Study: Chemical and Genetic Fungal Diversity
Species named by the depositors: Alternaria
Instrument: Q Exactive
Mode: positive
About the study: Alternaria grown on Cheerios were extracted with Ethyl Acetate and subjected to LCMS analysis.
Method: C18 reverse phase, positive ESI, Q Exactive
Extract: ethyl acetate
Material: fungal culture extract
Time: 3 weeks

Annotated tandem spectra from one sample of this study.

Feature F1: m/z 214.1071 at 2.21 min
SMALL PEAKS:
85.0647 [C5H9O+] 86.0963 [C5H12N+] 113.9635 131.9741 151.0727 173.1000 208.0826
MID-SIZE PEAKS:
57.0701 [C4H9+] 214.1071 [C10H16NO4+ (precursor)]
BIG PEAKS:
172.0965 [C8H14NO3+ (C2H2O lost)]
Annotation: Composition C10H16NO4+; not identified further. Confidence 1.00.

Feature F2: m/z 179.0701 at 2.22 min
SMALL PEAKS:
56.9650 58.0653 120.0443
MID-SIZE PEAKS:
91.0541 [C7H7+ (C3H4O3 lost)] 95.0490 [C6H7O+ (C4H4O2 lost)] 105.0698 [C8H9+ (C2H2O3 lost)] 119.0490 [C8H7O+ (C2H4O2 lost)] 133.0646 [C9H9O+ (CH2O2 lost)] 161.0594 [C10H9O2+ (H2O lost)]
BIG PEAKS:
179.0702 [C10H11O3+ (precursor)]
Annotation: Likely formula C10H10O3 ([M+H]+, ion C10H11O3+). Confidence 0.88.

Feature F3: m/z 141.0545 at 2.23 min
SMALL PEAKS:
79.0541 [C6H7+ (CH2O3 lost)] 113.9634
MID-SIZE PEAKS:
67.0542 [C5H7+ (C2H2O3 lost)] 71.0491 [C4H7O+ (C3H2O2 lost)] 80.0493 85.0282 [C4H5O2+ (C3H4O lost)] 95.0490 [C6H7O+ (CH2O2 lost)] 123.0438 [C7H7O2+ (H2O lost)] 141.0544 [C7H9O3+ (precursor)]
BIG PEAKS:
113.0594 [C6H9O2+ (CO lost)]
Annotation: Composition C7H9O3+; not identified further. Confidence 1.00.

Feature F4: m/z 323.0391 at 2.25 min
SMALL PEAKS:
153.0542 175.0386 [C10H7O3+] 183.0623 262.0424 277.0336 [C13H9O7+ (CH2O2 lost)] 287.0182
MID-SIZE PEAKS:
231.0284 [C12H7O5+ (C2H4O4 lost)] 243.0284 [C13H7O5+ (CH4O4 lost)] 259.0235 [C13H7O6+ (CH2O2 + H2O lost)]
BIG PEAKS:
261.0388 [C13H9O6+ (CH2O3 lost)]
Annotation: Likely formula C14H10O9 ([M+H]+, ion C14H11O9+). Confidence 0.98.

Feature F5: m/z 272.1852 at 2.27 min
SMALL PEAKS:
81.0697 [C6H9+] 84.0806 [C5H10N+] 115.0386 [C5H7O3+] 140.1431 [C9H18N+]
MID-SIZE PEAKS:
123.1165 [C9H15+]
BIG PEAKS:
58.0653 [C3H8N+] 272.1849 [C14H26NO4+ (precursor)]
Annotation: Likely formula C14H25NO4 ([M+H]+, ion C14H26NO4+). Class: Fatty Acyls. Confidence 0.98.
Chance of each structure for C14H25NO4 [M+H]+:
COC(=O)CCC(=O)OC1CC(C)(C)NC(C)(C)C1, p=25%
CC1(C)CC(OC(=O)CCCC(=O)O)CC(C)(C)N1, p=23%
CC(CC(=O)OC1CC(C)(C)NC(C)(C)C1)C(=O)O, p=4%
something else, p=48%

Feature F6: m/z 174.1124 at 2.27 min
SMALL PEAKS:
67.0542 69.0699 87.0995 91.0541 129.1104 147.0437
MID-SIZE PEAKS:
109.1010 132.1017 [C6H14NO2+ (C2H2O lost)]
BIG PEAKS:
86.0963 [C5H12N+ (C3H4O3 lost)] 128.1068 [C7H14NO+ (CH2O2 lost)]
Annotation: [M+H]+ of C8H15NO3. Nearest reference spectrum N-acetyl-l-leucine, CC(=O)NC(CC(C)C)C(=O)O; the fit is partial, so an isomer is as likely. Ambiguous: N-Acetyl-D-allo-isoleucine (CCC(C)C(N=C(C)O)C(=O)O) fits too.

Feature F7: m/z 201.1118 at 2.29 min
MID-SIZE PEAKS:
79.0541 [C6H7+] 93.0697 [C7H9+] 119.0853 [C9H11+ (CH6O4 lost)] 121.1009 [C9H13+ (CH4O4 lost)] 137.0959 [C9H13O+ (CH2O2 + H2O lost)] 147.0802 [C10H11O+ (3 H2O lost)]
BIG PEAKS:
155.1065 [C9H15O2+ (CH2O2 lost)] 165.0907 [C10H13O2+ (2 H2O lost)] 183.1015 [C10H15O3+ (H2O lost)] 201.1113 [C10H17O4+ (precursor)]
Annotation: Composition C10H17O4+; not identified further. Confidence 1.00.

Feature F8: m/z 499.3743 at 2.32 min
SMALL PEAKS:
81.0697 [C6H9+] 84.0807 [C5H10N+] 142.1225 [C8H16NO+] 198.1845 [C12H24NO+] 302.1953 [C15H28NO5+]
MID-SIZE PEAKS:
123.1165 [C9H15+] 184.1694 [C11H22NO+]
BIG PEAKS:
102.0912 [C5H12NO+] 116.1068 [C6H14NO+] 499.3731 [C27H51N2O6+ (precursor)]
Annotation: Likely formula C27H50N2O6 ([M+H]+, ion C27H51N2O6+). Confidence 0.97.

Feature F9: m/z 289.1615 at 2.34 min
SMALL PEAKS:
113.0595 163.0724 196.1021 201.0658 215.0337 227.1247 [C8H15N6O2+ (C2H6O2 lost)] 271.0593
MID-SIZE PEAKS:
151.0724
BIG PEAKS:
165.0880 195.0986 [C7H11N6O+ (C3H10O3 lost)]
Annotation: Likely formula C10H20N6O4 ([M+H]+, ion C10H21N6O4+). Confidence 0.94.
Chance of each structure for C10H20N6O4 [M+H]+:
COCN(CO)c1nc(N)nc(N(COC)COC)n1, p=50%
COCNc1nc(NCOC)nc(N(CO)COC)n1, p=13%
something else, p=37%

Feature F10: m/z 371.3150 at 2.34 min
SMALL PEAKS:
55.0545 [C4H7+] 83.0490 327.1990
MID-SIZE PEAKS:
57.0700 [C4H9+] 71.0855 [C5H11+] 97.1010 101.0596 [C5H9O2+] 111.0438 [C6H7O2+]
BIG PEAKS:
129.0544 [C6H9O3+] 147.0649 [C6H11O4+]
Annotation: Level 3: C22H42O4 | [M+H]+ | Di(2-ethylhexyl) adipate or isomer | CCCCC(CC)COC(=O)CCCCC(=O)OCC(CC)CCCC

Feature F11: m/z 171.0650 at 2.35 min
MID-SIZE PEAKS:
72.0443 89.0708 97.0647 [C6H9O+ (C2H2O3 lost)] 111.0439 [C6H7O2+ (C2H4O2 lost)] 130.9662 148.0182 153.0544 [C8H9O3+ (H2O lost)]
BIG PEAKS:
125.0596 [C7H9O2+ (CH2O2 lost)] 148.9768 171.0650 [C8H11O4+ (precursor)]
Annotation: Likely formula C8H10O4 ([M+H]+, ion C8H11O4+). Confidence 0.99.
Chance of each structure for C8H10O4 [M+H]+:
Penicillic acid, C=C(C)C(=O)C(=CC(=O)O)OC, p=15%
5-hydroxy-4-methoxy-5-prop-1-en-2-ylfuran-2-one, C=C(C)C1(O)OC(=O)C=C1OC, p=6%
something else, p=79%

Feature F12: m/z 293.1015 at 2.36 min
SMALL PEAKS:
121.0281 203.0698 258.0843
MID-SIZE PEAKS:
221.0807 229.0859 [C14H13O3+ (CH2O2 + H2O lost)] 247.0236 288.0526 293.1017 [C15H17O6+ (precursor)]
BIG PEAKS:
257.0804 [C15H13O4+ (2 H2O lost)] 275.0908 [C15H15O5+ (H2O lost)]
Annotation: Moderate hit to Altenuene, COc1cc(O)c2c(c1)C1=CC(O)C(O)CC1(C)OC2=O; C15H16O6 as [M+H]+. The formula is firmer than the structure.

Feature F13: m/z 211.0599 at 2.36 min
SMALL PEAKS:
57.0701 107.0490 123.0438 135.0438 [C8H7O2+ (C2H4O3 lost)] 167.0700 [C9H11O3+ (CO2 lost)] 170.0809 194.0528
MID-SIZE PEAKS:
165.0544 [C9H9O3+ (CH2O2 lost)]
BIG PEAKS:
193.0493 [C10H9O4+ (H2O lost)] 211.0598 [C10H11O5+ (precursor)]
Annotation: Likely formula C10H10O5 ([M+H]+, ion C10H11O5+). Confidence 0.96.

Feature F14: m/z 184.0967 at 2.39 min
SMALL PEAKS:
93.0697 [C7H9+ (C2H5NO3 lost)]
MID-SIZE PEAKS:
72.0807 [C4H10N+] 81.0698 [C6H9+] 84.9596 97.0646 [C6H9O+ (C3H5NO2 lost)] 121.1010 125.0595 [C7H9O2+ (C2H5NO lost)] 139.0751 [C8H11O2+ (CH3NO lost)] 167.0700 [C9H11O3+ (NH3 lost)]
BIG PEAKS:
184.0965 [C9H14NO3+ (precursor)]
Annotation: Likely formula C9H13NO3 ([M+H]+, ion C9H14NO3+). Confidence 0.91.
Chance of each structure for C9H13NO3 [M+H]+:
3-Aipta, CC(=O)C1=C(O)C(C(C)C)NC1=O, p=19%
something else, p=81%

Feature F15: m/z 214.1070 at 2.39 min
SMALL PEAKS:
85.0647 [C5H9O+] 86.0963 [C5H12N+] 149.9403 154.0860 173.1001 197.0443
MID-SIZE PEAKS:
57.0701 [C4H9+] 151.0725 214.1070 [C10H16NO4+ (precursor)]
BIG PEAKS:
172.0965 [C8H14NO3+ (C2H2O lost)]
Annotation: Composition C10H16NO4+; not identified further. Confidence 1.00.

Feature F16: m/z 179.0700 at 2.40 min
SMALL PEAKS:
58.0653 143.0701
MID-SIZE PEAKS:
56.9650 95.0490 [C6H7O+ (C4H4O2 lost)] 105.0698 [C8H9+ (C2H2O3 lost)] 119.0490 [C8H7O+ (C2H4O2 lost)] 120.0441 133.0646 [C9H9O+ (CH2O2 lost)] 161.0593 [C10H9O2+ (H2O lost)]
BIG PEAKS:
179.0702 [C10H11O3+ (precursor)]
Annotation: Likely formula C10H10O3 ([M+H]+, ion C10H11O3+). Confidence 0.87.

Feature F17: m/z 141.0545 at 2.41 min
SMALL PEAKS:
113.9635 114.0629 116.9659
MID-SIZE PEAKS:
67.0543 [C5H7+ (C2H2O3 lost)] 71.0491 [C4H7O+ (C3H2O2 lost)] 80.0494 85.0283 [C4H5O2+ (C3H4O lost)] 95.0490 [C6H7O+ (CH2O2 lost)] 141.0544 [C7H9O3+ (precursor)]
BIG PEAKS:
113.0595 [C6H9O2+ (CO lost)]
Annotation: Composition C7H9O3+; not identified further. May be an in-source fragment. Confidence 1.00.

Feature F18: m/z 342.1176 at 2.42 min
MID-SIZE PEAKS:
139.0388 [C7H7O3+] 202.1797 249.0752 [C13H13O5+ (C2H7NO3 lost)] 277.0712 [C14H13O6+ (CH7NO2 lost)]
BIG PEAKS:
123.0438 [C7H7O2+] 127.0388 [C6H7O3+] 141.0544 [C7H9O3+] 151.0388 [C8H7O3+] 157.0493 [C7H9O4+] 169.0493 [C8H9O4+]
Annotation: Likely formula C15H16O8 ([M+NH4]+, ion C15H20NO8+). Confidence 1.00.

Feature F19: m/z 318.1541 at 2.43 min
SMALL PEAKS:
102.0913 125.0596 [C7H9O2+] 142.0580 178.1072 [C7H16NO4+] 290.0910
MID-SIZE PEAKS:
113.0595 [C6H9O2+] 143.0701 [C7H11O3+] 161.0806 [C7H13O4+] 272.0802
BIG PEAKS:
141.0544 [C7H9O3+]
Annotation: Likely formula C14H20O7 ([M+NH4]+, ion C14H24NO7+). Confidence 0.99.

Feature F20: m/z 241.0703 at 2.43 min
MID-SIZE PEAKS:
135.0439 [C8H7O2+] 139.0388 [C7H7O3+] 149.0595 [C9H9O2+ (C2H4O4 lost)] 153.0544 [C8H9O3+ (C3H4O3 lost)] 167.0701 [C9H11O3+ (C2H2O3 lost)] 181.0854 199.1156 223.0610 223.0958
BIG PEAKS:
195.0650 [C10H11O4+ (CH2O2 lost)]
Annotation: Likely formula C11H12O6 ([M+H]+, ion C11H13O6+). Confidence 0.91.
